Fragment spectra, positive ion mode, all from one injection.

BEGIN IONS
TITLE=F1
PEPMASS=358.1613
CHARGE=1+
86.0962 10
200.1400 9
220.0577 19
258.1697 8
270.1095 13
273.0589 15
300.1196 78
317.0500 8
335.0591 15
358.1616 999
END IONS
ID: C18H25NNaO5+; most likely C18H25NO5 as [M+Na]+. No structure assigned. Estimated probability 0.93. It comes off at 3.0 min.

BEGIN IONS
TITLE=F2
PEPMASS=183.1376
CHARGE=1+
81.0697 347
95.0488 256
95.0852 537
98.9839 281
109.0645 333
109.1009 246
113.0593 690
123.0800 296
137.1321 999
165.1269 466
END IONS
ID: Composition C11H19O2+; not identified further. Estimated probability 1.00. It comes off at 3.4 min.

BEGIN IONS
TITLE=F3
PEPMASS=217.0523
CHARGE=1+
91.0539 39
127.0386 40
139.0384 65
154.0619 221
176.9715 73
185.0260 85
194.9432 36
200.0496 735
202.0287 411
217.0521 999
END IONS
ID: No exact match. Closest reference: Methiocarb-sulfoxide phenol, Cc1cc(O)cc(C)c1S(C)=O ([M+H]+ 185.0631), shifted by +31.9898 (+O2). So [M+H]+ of C9H12O4S. Treat the relationship as a lead only. It comes off at 2.5 min.

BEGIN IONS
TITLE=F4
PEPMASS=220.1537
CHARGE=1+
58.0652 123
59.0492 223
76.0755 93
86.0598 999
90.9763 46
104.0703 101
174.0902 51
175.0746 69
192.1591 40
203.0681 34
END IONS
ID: Composition C10H22NO4+; not identified further. Estimated probability 1.00. It comes off at 2.2 min.

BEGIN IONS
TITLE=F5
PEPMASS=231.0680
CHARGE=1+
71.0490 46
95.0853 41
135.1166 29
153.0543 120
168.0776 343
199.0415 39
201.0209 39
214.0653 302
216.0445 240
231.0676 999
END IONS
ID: C10H15O4S+; most likely C10H14O4S as [M+H]+. No structure assigned. Estimated probability 0.94. It comes off at 3.4 min.
Candidates for C10H14O4S [M+H]+, with the chance of each: 1,2,3-trimethoxy-5-methylsulfinylbenzene, COc1cc(S(C)=O)cc(OC)c1OC: 0.14 | COc1cc(OC)c([S+](C)[O-])cc1OC (in silico): 0.09 | COc1cc([S+](C)[O-])c(C)c(O)c1OC (in silico): 0.03 | something else: 0.74

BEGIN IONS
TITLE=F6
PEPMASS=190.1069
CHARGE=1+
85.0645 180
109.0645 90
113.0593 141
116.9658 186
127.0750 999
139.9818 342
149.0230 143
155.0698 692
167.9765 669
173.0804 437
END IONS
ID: C8H16NO4+; most likely C8H12O4 as [M+NH4]+. No structure assigned. Estimated probability 0.99. It comes off at 1.5 min.

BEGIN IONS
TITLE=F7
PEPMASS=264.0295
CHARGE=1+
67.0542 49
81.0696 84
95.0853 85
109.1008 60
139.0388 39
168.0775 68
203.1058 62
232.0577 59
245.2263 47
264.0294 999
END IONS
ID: C10H11NNaO4S+; most likely C10H11NO4S as [M+Na]+. No structure assigned. This ion alone may not settle the call. Estimated probability 0.90. It comes off at 2.7 min.

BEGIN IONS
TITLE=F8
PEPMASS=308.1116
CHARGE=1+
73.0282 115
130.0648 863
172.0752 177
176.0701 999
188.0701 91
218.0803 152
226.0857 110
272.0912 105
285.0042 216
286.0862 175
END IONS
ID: C15H18NO6+; most likely C15H17NO6 as [M+H]+. No structure assigned. Estimated probability 0.99. It comes off at 2.9 min.

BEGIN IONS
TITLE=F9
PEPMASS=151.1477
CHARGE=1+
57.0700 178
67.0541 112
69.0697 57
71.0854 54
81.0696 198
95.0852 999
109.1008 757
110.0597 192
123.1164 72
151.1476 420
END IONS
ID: Composition C11H19+; not identified further. Estimated probability 1.00. It comes off at 3.4 min.

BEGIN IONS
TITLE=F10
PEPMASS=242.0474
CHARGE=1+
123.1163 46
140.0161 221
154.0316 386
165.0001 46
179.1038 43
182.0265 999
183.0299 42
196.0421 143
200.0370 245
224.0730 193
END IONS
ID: C10H12NO4S+; most likely C10H11NO4S as [M+H]+. No structure assigned. Estimated probability 0.99. It comes off at 2.6 min.
Candidates for C10H11NO4S [M+H]+, with the chance of each: 2-(5-acetamido-2-hydroxyphenyl)sulfanylacetic acid, CC(=O)Nc1ccc(O)c(SCC(=O)O)c1: 0.15 | CC(=O)Nc1cc(SCC(=O)O)ccc1O (in silico): 0.09 | something else: 0.76

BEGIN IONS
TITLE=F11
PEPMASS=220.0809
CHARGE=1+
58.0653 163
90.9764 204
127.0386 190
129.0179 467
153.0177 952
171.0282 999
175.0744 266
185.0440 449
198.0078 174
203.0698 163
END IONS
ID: C8H14NO6+; most likely C8H10O6 as [M+NH4]+. No structure assigned. Estimated probability 0.99. It comes off at 1.3 min.

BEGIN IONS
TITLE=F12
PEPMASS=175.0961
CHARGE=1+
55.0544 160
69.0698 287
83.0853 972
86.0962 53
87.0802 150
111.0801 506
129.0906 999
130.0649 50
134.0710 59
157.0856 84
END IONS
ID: [M+H]+ of C8H14O4. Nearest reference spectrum Suberic acid, OC(=O)CCCCCCC(=O)O; the fit is partial, so an isomer is as likely. In shorthand, FA 8:1;O2. It comes off at 3.0 min.

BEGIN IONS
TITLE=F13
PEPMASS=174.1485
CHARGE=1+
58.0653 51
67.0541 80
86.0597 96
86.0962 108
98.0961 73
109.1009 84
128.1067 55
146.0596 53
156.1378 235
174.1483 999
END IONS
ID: Composition C9H20NO2+; not identified further. Estimated probability 1.00. It comes off at 0.5 min.

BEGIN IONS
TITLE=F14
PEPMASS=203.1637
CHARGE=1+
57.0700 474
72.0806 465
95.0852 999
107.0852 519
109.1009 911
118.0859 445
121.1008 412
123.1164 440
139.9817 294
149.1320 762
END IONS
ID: C11H23O3+; most likely C11H22O3 as [M+H]+. No structure assigned. Estimated probability 0.95. It comes off at 3.2 min.

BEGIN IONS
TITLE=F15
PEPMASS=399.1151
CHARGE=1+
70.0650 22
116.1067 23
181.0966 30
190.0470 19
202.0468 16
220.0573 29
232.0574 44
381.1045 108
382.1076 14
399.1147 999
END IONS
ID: Ion C18H20N2NaO7+; neutral C18H20N2O7, RDBE 10; structure open. It comes off at 3.0 min.

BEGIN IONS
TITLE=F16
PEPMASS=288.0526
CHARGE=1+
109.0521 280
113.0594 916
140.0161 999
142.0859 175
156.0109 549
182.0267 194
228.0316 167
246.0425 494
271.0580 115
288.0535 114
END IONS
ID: C11H14NO6S+; most likely C11H13NO6S as [M+H]+. No structure assigned. Estimated probability 0.99. It comes off at 0.7 min.

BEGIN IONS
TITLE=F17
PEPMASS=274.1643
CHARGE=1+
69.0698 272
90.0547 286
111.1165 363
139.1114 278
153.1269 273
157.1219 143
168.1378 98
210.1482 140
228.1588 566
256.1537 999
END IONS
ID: C13H24NO5+; most likely C13H23NO5 as [M+H]+. No structure assigned. Estimated probability 0.94. It comes off at 3.4 min.
Candidates for C13H23NO5 [M+H]+, with the chance of each: 10-(1-carboxyethylamino)-10-oxodecanoic acid, CC(NC(=O)CCCCCCCCC(=O)O)C(=O)O (in silico): 0.21 | something else: 0.79

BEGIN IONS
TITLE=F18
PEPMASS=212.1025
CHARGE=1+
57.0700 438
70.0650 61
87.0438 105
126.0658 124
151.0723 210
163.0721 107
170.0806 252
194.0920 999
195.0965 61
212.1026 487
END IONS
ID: C9H14N3O3+; most likely C9H13N3O3 as [M+H]+. No structure assigned. Estimated probability 0.96. It comes off at 0.9 min.
Candidates for C9H13N3O3 [M+H]+, with the chance of each: 4-[(4-methoxypyrimidin-2-yl)amino]butanoic acid, COc1ccnc(NCCCC(=O)O)n1: 0.14 | Cc1cc(=O)[nH]c(NCCCC(=O)O)n1 (in silico): 0.04 | something else: 0.82

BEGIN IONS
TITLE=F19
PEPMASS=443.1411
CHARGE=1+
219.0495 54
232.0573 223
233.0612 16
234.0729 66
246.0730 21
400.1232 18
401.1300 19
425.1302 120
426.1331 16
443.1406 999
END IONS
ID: C20H24N2NaO8+; most likely C20H24N2O8 as [M+Na]+. No structure assigned. Estimated probability 0.99. It comes off at 3.3 min.

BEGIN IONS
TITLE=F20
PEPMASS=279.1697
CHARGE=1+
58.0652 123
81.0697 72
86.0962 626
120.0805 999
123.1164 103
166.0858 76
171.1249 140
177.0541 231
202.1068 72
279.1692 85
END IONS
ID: Level 3: C15H22N2O3 | [M+H]+ | H-Leu-Phe-OH or isomer | CC(C)CC(N)C(=O)NC(Cc1ccccc1)C(=O)O Ambiguous: H-Phe-Leu-OH (CC(C)CC(NC(=O)C(N)Cc1ccccc1)C(=O)O) fits too. It comes off at 3.0 min.

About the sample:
Species: Alternaria
MS platform: Q Exactive
Run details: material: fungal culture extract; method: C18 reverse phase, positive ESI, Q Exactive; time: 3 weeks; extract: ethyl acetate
Project: Chemical and Genetic Fungal Diversity
